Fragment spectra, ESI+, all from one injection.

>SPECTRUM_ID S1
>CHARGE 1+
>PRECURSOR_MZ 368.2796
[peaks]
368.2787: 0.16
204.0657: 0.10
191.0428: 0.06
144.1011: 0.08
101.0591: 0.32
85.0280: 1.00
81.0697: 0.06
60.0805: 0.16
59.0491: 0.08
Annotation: Composition C21H38NO4+; not identified further. RT = 11.7 min.
Peak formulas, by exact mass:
- 59.0491 = C3H7O+
- 60.0805 = C3H10N+
- 81.0697 = C6H9+
- 85.0280 = C4H5O2+
- 101.0591 = C5H9O2+
- 144.1011 = C7H14NO2+
- 368.2787 = C21H38NO4+ precursor

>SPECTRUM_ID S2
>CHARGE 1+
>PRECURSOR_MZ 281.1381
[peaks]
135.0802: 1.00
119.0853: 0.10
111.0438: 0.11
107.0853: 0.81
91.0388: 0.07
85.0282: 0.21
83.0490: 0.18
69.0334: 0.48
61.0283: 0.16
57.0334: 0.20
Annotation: Composition C15H21O5+; not identified further. RT = 11.7 min.
Possible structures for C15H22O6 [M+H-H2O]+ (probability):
- Cc1ccc(C2OC(CO)C(O)C(C(O)CO)O2)cc1C: 27%
- Cc1ccc(C2OCC(O)C(C(O)C(O)CO)O2)cc1C: 9%
- Cc1ccc(C2OCC(O)C(C(O)C(O)CO)O2)c(C)c1: 7%
- other: 57%
Peak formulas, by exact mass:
- 57.0334 = C3H5O+
- 61.0283 = C2H5O2+
- 69.0334 = C4H5O+
- 83.0490 = C5H7O+
- 85.0282 = C4H5O2+
- 91.0388 = C3H7O3+
- 107.0853 = C8H11+
- 111.0438 = C6H7O2+
- 119.0853 = C9H11+
- 135.0802 = C9H11O+

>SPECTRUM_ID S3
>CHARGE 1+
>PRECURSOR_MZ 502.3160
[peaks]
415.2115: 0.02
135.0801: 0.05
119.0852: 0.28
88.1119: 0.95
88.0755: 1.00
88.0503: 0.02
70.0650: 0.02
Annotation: Level 4: C29H44NO6+. RT = 11.9 min.
Peak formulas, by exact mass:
- 119.0852 = C9H11+
- 135.0801 = C9H11O+

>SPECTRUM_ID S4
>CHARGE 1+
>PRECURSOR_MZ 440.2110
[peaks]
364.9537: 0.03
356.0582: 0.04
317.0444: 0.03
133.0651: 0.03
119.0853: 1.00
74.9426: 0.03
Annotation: No annotation. RT = 12.0 min

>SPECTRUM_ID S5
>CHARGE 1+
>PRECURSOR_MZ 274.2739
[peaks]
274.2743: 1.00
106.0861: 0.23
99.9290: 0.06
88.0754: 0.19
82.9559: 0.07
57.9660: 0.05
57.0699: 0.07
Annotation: Composition C16H36NO2+; not identified further. RT = 12.0 min.
Possible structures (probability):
- Palmitic acid, CCCCCCCCCCCCCCCC(=O)O as [M+NH4]+: 30%
- Lauryldiethanolamine, CCCCCCCCCCCCN(CCO)CCO as [M+H]+: 13%
- other: 57%
Peak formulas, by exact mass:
- 57.0699 = C4H9+
- 88.0754 = C4H10NO+
- 106.0861 = C4H12NO2+
- 274.2743 = C16H36NO2+ precursor

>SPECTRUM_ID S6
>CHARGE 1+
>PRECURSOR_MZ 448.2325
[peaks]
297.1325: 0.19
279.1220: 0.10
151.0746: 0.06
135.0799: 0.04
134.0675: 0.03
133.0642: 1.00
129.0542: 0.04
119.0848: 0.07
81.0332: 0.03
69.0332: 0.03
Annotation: C24H34NO7+; most likely C24H30O7 as [M+NH4]+. No structure assigned. RT = 12.2 min.
Peak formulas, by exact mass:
- 119.0848 = C9H11+
- 129.0542 = C6H9O3+
- 133.0642 = C9H9O+
- 151.0746 = C9H11O2+
- 279.1220 = C15H19O5+
- 297.1325 = C15H21O6+

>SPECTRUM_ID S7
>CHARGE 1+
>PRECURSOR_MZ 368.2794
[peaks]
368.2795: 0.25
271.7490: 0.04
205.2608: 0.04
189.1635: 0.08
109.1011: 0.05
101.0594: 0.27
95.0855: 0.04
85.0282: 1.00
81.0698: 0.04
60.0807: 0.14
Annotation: Composition C21H38NO4+; not identified further. Class: Fatty Acyls. RT = 12.3 min.
Peak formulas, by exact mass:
- 60.0807 = C3H10N+
- 81.0698 = C6H9+
- 85.0282 = C4H5O2+
- 101.0594 = C5H9O2+
- 109.1011 = C8H13+
- 189.1635 = C14H21+
- 368.2795 = C21H38NO4+ precursor

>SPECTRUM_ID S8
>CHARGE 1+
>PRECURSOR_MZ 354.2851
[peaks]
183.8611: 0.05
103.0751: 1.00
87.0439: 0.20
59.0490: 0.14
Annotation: C17H40NO6+; most likely C17H36O6 as [M+NH4]+. No structure assigned. Class: Organooxygen compounds. RT = 12.3 min.
Possible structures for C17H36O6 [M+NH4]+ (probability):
- CCCCOCCOCCOCOCCOCCOCCCC: 24%
- other: 76%
Peak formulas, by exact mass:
- 59.0490 = C3H7O+
- 87.0439 = C4H7O2+
- 103.0751 = C5H11O2+

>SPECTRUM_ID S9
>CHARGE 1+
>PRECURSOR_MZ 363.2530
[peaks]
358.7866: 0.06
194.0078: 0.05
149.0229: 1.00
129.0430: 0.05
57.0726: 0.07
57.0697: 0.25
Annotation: C22H35O4+; most likely C22H34O4 as [M+H]+. No structure assigned. RT = 12.3 min.
Possible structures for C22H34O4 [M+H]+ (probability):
- Diisoheptyl phthalate, CC(C)CCCCOC(=O)c1ccccc1C(=O)OCCCCC(C)C: 20%
- Diheptyl phthalate, CCCCCCCOC(=O)c1ccccc1C(=O)OCCCCCCC: 20%
- bis(2,4-dimethylpentan-3-yl) benzene-1,2-dicarboxylate, CC(C)C(OC(=O)c1ccccc1C(=O)OC(C(C)C)C(C)C)C(C)C: 5%
- other: 55%
Peak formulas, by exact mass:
- 57.0697 = C4H9+
- 149.0229 = C8H5O3+

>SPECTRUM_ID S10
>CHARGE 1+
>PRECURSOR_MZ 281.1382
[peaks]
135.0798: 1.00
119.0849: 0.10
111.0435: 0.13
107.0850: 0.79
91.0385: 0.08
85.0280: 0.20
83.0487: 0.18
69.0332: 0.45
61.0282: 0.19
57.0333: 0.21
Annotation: Composition C15H21O5+; not identified further. RT = 12.3 min.
Possible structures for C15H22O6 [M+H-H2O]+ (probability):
- Cc1ccc(C2OC(CO)C(O)C(C(O)CO)O2)cc1C: 27%
- Cc1ccc(C2OCC(O)C(C(O)C(O)CO)O2)cc1C: 9%
- Cc1ccc(C2OCC(O)C(C(O)C(O)CO)O2)c(C)c1: 7%
- other: 57%
Peak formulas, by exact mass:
- 57.0333 = C3H5O+
- 61.0282 = C2H5O2+
- 69.0332 = C4H5O+
- 83.0487 = C5H7O+
- 85.0280 = C4H5O2+
- 91.0385 = C3H7O3+
- 107.0850 = C8H11+
- 111.0435 = C6H7O2+
- 119.0849 = C9H11+
- 135.0798 = C9H11O+

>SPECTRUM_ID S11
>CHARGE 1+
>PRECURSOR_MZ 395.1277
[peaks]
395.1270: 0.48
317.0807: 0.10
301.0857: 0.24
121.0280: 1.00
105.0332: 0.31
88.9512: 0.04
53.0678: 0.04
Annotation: C26H19O4+; most likely C26H18O4 as [M+H]+. No structure assigned. Class: Benzene and substituted derivatives. RT = 12.4 min.
Possible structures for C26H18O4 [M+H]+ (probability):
- [4-[4-(4-hydroxybenzoyl)phenoxy]phenyl]-phenylmethanone, O=C(c1ccccc1)c1ccc(Oc2ccc(C(=O)c3ccc(O)cc3)cc2)cc1: 46%
- [4-(2-benzoylphenoxy)phenyl]-(4-hydroxyphenyl)methanone, O=C(c1ccc(O)cc1)c1ccc(Oc2ccccc2C(=O)c2ccccc2)cc1: 4%
- other: 50%
Peak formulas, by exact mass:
- 105.0332 = C7H5O+
- 121.0280 = C7H5O2+
- 301.0857 = C20H13O3+ loss of C6H6O
- 317.0807 = C20H13O4+ loss of C6H6
- 395.1270 = C26H19O4+ precursor

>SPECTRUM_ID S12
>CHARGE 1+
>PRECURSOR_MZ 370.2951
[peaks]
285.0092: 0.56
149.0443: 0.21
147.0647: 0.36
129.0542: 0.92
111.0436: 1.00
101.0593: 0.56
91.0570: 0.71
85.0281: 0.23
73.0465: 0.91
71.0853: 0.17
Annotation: C21H40NO4+; most likely C21H36O4 as [M+NH4]+. No structure assigned. Class: Fatty Acyls. RT = 12.6 min.
Peak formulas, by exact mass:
- 71.0853 = C5H11+
- 85.0281 = C4H5O2+
- 101.0593 = C5H9O2+
- 111.0436 = C6H7O2+
- 129.0542 = C6H9O3+
- 147.0647 = C6H11O4+

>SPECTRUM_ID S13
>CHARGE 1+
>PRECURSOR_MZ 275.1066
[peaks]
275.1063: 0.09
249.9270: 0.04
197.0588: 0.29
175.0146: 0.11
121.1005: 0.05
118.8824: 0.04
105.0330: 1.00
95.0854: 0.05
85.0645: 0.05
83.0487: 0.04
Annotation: Composition C19H15O2+; not identified further. Class: Benzene and substituted derivatives. RT = 12.8 min.
Peak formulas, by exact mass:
- 83.0487 = C5H7O+
- 105.0330 = C7H5O+
- 197.0588 = C13H9O2+ loss of C6H6
- 275.1063 = C19H15O2+ precursor

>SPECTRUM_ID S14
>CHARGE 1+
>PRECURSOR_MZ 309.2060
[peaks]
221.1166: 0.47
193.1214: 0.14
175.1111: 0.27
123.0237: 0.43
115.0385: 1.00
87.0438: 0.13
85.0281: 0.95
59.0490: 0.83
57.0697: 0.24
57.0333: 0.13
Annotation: Composition C18H29O4+; not identified further. RT = 12.9 min.
Peak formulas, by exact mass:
- 57.0333 = C3H5O+
- 57.0697 = C4H9+
- 59.0490 = C3H7O+
- 85.0281 = C4H5O2+
- 87.0438 = C4H7O2+
- 115.0385 = C5H7O3+
- 175.1111 = C12H15O+
- 193.1214 = C12H17O2+
- 221.1166 = C13H17O3+ loss of C5H12O

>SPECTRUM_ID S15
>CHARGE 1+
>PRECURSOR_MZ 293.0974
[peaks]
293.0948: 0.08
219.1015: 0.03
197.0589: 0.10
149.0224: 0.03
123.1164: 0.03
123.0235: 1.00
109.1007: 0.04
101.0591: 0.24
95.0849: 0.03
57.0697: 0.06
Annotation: C19H14FO2+; most likely C19H13FO2 as [M+H]+. No structure assigned. Class: Benzene and substituted derivatives. RT = 12.9 min.
Possible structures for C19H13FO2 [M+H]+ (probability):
- (2-fluorophenyl)-(4-phenoxyphenyl)methanone, O=C(c1ccc(Oc2ccccc2)cc1)c1ccccc1F: 13%
- (4-fluorophenyl)-(4-phenoxyphenyl)methanone, O=C(c1ccc(F)cc1)c1ccc(Oc2ccccc2)cc1: 5%
- other: 82%
Peak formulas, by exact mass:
- 197.0589 = C13H9O2+ loss of C6H5F
- 293.0948 = C19H14FO2+ precursor

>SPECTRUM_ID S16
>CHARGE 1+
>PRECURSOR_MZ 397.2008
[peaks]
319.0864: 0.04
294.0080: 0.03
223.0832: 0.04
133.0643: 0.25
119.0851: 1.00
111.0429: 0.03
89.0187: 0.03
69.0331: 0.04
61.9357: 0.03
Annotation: Composition C24H29O5+; not identified further. RT = 13.0 min.
Possible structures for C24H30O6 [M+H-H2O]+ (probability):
- Dimethyldibenzylidene sorbitol, Cc1ccc(C2OC3COC(c4ccc(C)c(C)c4)OC3C(C(O)CO)O2)cc1C: 21%
- Cc1ccc(C)c(C2OC3COC(c4cc(C)ccc4C)OC3C(C(O)CO)O2)c1: 7%
- other: 72%
Peak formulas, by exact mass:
- 69.0331 = C4H5O+
- 119.0851 = C9H11+
- 133.0643 = C9H9O+

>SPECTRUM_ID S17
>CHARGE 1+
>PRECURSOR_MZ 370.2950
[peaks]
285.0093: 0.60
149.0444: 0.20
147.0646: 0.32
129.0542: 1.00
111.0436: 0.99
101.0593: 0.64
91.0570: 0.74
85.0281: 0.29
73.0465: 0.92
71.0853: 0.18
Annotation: C21H40NO4+; most likely C21H36O4 as [M+NH4]+. No structure assigned. Class: Fatty Acyls. RT = 13.0 min.
Peak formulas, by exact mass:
- 71.0853 = C5H11+
- 85.0281 = C4H5O2+
- 101.0593 = C5H9O2+
- 111.0436 = C6H7O2+
- 129.0542 = C6H9O3+
- 147.0646 = C6H11O4+

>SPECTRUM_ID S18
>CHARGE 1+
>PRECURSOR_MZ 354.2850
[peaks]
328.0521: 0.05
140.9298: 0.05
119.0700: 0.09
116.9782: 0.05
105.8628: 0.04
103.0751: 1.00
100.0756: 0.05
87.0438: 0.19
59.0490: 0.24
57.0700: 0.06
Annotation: C17H40NO6+; most likely C17H36O6 as [M+NH4]+. No structure assigned. RT = 13.1 min.
Possible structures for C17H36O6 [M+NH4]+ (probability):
- CCCCOCCOCCOCOCCOCCOCCCC: 38%
- other: 62%
Peak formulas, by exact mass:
- 57.0700 = C4H9+
- 59.0490 = C3H7O+
- 87.0438 = C4H7O2+
- 103.0751 = C5H11O2+
- 119.0700 = C5H11O3+

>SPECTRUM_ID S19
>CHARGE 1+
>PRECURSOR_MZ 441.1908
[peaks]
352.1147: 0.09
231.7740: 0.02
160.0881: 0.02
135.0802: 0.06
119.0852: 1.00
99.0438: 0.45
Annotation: Formula C25H28O7 ([M+H]+), rings plus double bonds: 12. No structure assigned. RT = 13.2 min.
Peak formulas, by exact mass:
- 99.0438 = C5H7O2+
- 119.0852 = C9H11+
- 135.0802 = C9H11O+

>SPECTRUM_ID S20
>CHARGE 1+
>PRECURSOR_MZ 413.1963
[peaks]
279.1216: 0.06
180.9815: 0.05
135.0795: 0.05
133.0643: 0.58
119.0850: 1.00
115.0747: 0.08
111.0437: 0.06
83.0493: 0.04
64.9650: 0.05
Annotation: Composition C24H29O6+; not identified further. RT = 13.2 min.
Peak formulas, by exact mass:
- 83.0493 = C5H7O+
- 111.0437 = C6H7O2+
- 115.0747 = C6H11O2+
- 119.0850 = C9H11+
- 133.0643 = C9H9O+
- 135.0795 = C9H11O+
- 279.1216 = C15H19O5+

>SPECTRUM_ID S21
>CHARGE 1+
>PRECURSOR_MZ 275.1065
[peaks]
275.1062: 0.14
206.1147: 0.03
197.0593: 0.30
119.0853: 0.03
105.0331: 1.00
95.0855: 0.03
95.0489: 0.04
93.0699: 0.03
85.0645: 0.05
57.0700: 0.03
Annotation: Composition C19H15O2+; not identified further. Class: Benzene and substituted derivatives. RT = 13.4 min.
Peak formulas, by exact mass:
- 105.0331 = C7H5O+
- 197.0593 = C13H9O2+ loss of C6H6
- 275.1062 = C19H15O2+ precursor

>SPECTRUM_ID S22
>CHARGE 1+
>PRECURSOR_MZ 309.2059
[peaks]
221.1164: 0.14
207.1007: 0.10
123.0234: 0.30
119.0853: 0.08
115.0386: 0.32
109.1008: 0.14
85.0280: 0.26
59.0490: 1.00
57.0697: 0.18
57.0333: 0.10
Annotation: Composition C18H29O4+; not identified further. RT = 13.5 min.
Peak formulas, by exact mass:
- 57.0333 = C3H5O+
- 57.0697 = C4H9+
- 59.0490 = C3H7O+
- 85.0280 = C4H5O2+
- 109.1008 = C8H13+
- 115.0386 = C5H7O3+
- 119.0853 = C9H11+
- 207.1007 = C12H15O3+
- 221.1164 = C13H17O3+ loss of C5H12O

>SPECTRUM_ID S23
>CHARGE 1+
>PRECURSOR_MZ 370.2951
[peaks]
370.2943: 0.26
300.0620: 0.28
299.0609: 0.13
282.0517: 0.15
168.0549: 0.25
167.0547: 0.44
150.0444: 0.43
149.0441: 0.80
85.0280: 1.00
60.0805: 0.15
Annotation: Fragments are those of a acylcarnitine. Mass fits CAR 14:1, C21H39NO4, as [M+H]+. RT = 13.6 min.
Peak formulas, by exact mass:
- 60.0805 = C3H10N+
- 85.0280 = C4H5O2+
- 370.2943 = C21H40NO4+ precursor

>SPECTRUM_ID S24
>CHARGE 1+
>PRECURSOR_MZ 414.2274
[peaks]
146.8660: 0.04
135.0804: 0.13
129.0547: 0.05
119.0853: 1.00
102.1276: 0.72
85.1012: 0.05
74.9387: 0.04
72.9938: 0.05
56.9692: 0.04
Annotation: Composition C24H32NO5+; not identified further. RT = 13.8 min.
Peak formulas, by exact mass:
- 85.1012 = C6H13+
- 119.0853 = C9H11+
- 129.0547 = C6H9O3+
- 135.0804 = C9H11O+

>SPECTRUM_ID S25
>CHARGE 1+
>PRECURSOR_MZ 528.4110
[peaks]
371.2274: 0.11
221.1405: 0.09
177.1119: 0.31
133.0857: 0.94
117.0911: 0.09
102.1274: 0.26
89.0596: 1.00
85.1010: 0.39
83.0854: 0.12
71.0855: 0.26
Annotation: Composition C26H58NO9+; not identified further. Class: Organooxygen compounds. RT = 13.9 min.
Peak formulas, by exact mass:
- 71.0855 = C5H11+
- 83.0854 = C6H11+
- 85.1010 = C6H13+
- 89.0596 = C4H9O2+
- 117.0911 = C6H13O2+
- 133.0857 = C6H13O3+
- 177.1119 = C8H17O4+
- 371.2274 = C16H35O9+

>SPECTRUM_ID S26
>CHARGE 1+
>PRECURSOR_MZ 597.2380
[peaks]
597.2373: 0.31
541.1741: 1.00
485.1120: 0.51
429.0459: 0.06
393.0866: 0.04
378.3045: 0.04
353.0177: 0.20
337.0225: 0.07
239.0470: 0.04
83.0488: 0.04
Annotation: Not annotated. RT = 13.9 min

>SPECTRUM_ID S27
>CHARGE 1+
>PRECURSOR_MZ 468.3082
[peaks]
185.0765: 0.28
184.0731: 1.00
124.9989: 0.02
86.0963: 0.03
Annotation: Composition C22H47NO7P+; not identified further. RT = 14.0 min.
Peak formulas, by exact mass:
- 184.0731 = C5H15NO4P+

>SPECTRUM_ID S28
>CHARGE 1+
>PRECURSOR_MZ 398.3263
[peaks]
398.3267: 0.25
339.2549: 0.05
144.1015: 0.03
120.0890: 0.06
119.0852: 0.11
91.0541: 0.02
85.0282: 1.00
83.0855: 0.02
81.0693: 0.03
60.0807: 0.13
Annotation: Composition C23H44NO4+; not identified further. RT = 14.1 min.
Peak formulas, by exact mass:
- 60.0807 = C3H10N+
- 85.0282 = C4H5O2+
- 119.0852 = C9H11+
- 398.3267 = C23H44NO4+ precursor

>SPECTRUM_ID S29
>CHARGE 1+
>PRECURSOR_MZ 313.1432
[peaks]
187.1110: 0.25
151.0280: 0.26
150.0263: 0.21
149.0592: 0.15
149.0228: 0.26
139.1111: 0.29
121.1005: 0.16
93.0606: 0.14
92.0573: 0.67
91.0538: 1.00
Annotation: C19H21O4+; most likely C19H20O4 as [M+H]+. No structure assigned. RT = 14.1 min.
Possible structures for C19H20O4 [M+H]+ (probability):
- Benzyl butyl phthalate, CCCCOC(=O)c1ccccc1C(=O)OCc1ccccc1: 36%
- other: 64%
Peak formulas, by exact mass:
- 91.0538 = C7H7+
- 121.1005 = C9H13+
- 139.1111 = C9H15O+
- 149.0228 = C8H5O3+
- 149.0592 = C9H9O2+
- 187.1110 = C13H15O+

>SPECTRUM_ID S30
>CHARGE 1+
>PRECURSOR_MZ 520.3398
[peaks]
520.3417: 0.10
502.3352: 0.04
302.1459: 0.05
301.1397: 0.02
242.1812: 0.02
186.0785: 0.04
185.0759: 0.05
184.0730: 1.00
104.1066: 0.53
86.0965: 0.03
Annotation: [M+H]+ of LPC 18:2, C26H50NO7P (rule-based lipid annotation). Double-bond position and branching are not determined. RT = 14.1 min.
Peak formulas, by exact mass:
- 104.1066 = C5H14NO+
- 184.0730 = C5H15NO4P+
- 520.3417 = C26H51NO7P+ precursor

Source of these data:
Organism: Homo sapiens
MS platform: Orbitrap Eclipse
Preparation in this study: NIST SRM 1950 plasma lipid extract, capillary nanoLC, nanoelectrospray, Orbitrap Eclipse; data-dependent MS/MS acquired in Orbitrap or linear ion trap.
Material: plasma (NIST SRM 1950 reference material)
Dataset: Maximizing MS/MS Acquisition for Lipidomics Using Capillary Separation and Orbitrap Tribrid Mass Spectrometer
Tags: lipidomics, nanoLC, tribrid instrument
